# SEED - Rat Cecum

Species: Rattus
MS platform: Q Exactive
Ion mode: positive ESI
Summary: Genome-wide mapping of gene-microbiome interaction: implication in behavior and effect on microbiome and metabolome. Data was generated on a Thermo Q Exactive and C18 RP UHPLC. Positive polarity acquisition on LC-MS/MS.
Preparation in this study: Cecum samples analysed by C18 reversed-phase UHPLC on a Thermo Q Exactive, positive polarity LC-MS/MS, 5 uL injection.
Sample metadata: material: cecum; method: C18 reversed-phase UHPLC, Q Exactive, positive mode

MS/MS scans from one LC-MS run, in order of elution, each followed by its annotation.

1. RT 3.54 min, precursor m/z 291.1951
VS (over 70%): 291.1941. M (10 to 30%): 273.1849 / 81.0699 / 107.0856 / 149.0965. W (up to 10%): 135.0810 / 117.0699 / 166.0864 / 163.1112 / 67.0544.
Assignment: The ion is C18H27O3+. Confidence 1.00.
Fragment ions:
  67.0544 C5H7+
  81.0699 C6H9+
  107.0856 C8H11+
  117.0699 C9H9+
  135.0810 C9H11O+
  149.0965 C10H13O+
  163.1112 C11H15O+
  273.1849 C18H25O2+ (H2O lost)
  291.1941 precursor

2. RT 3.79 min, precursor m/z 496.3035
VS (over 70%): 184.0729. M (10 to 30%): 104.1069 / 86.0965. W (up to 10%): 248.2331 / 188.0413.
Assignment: [M+H]+ of PC 15:0, C23H46NO8P. Confidence 0.92.
Fragment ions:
  86.0965 C5H12N+
  104.1069 C5H14NO+
  184.0729 C5H15NO4P+

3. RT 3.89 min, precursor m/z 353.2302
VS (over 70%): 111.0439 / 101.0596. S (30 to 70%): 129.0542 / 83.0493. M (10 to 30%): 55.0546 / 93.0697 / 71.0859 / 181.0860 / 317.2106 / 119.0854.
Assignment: The ion is C20H33O5+. Confidence 1.00.
Fragment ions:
  55.0546 C4H7+
  71.0859 C5H11+
  83.0493 C5H7O+
  93.0697 C7H9+
  101.0596 C5H9O2+
  111.0439 C6H7O2+
  119.0854 C9H11+
  129.0542 C6H9O3+
  181.0860 C10H13O3+
  317.2106 C20H29O3+ (2 H2O lost)

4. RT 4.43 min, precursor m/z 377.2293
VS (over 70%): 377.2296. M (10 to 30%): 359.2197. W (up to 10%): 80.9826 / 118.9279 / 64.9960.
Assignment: The ion is C20H34NaO5+. Confidence 0.95.
Fragment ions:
  80.9826 HO5+
  359.2197 C20H32NaO4+ (H2O lost)
  377.2296 precursor

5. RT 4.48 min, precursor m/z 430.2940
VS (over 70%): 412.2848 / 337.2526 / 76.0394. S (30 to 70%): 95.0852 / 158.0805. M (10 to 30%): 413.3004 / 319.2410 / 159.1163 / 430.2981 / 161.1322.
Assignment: The ion is C26H40NO4+. Confidence 1.00.
Fragment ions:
  76.0394 C2H6NO2+
  95.0852 C7H11+
  158.0805 C7H12NO3+
  159.1163 C12H15+
  161.1322 C12H17+
  319.2410 C24H31+
  337.2526 C24H33O+ (C2H7NO3 lost)
  412.2848 C26H38NO3+ (H2O lost)
  430.2981 precursor

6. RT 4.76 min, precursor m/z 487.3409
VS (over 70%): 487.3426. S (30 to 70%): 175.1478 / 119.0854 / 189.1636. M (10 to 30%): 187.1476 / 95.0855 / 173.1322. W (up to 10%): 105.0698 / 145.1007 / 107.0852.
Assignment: The ion is C30H47O5+. Likely class: Prenol lipids. Confidence 1.00.
Fragment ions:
  95.0855 C7H11+
  105.0698 C8H9+
  107.0852 C8H11+
  119.0854 C9H11+
  145.1007 C11H13+
  173.1322 C13H17+
  175.1478 C13H19+
  187.1476 C14H19+
  189.1636 C14H21+
  487.3426 precursor

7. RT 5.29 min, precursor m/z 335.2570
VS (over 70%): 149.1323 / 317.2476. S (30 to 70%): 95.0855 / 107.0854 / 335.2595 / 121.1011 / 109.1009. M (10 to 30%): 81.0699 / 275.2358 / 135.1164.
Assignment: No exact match. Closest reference: copalol, C=C1CCC2C(C)(C)CCCC2(C)C1CCC(C)=CCO ([M+H]+ 291.2682), shifted by +43.9898 (+CO2). So [M+H]+ of C21H34O3. The scaffold is a hypothesis.
Fragment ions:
  81.0699 C6H9+
  95.0855 C7H11+
  107.0854 C8H11+
  109.1009 C8H13+
  121.1011 C9H13+
  135.1164 C10H15+
  149.1323 C11H17+
  317.2476 C21H33O2+ (H2O lost)
  335.2595 precursor
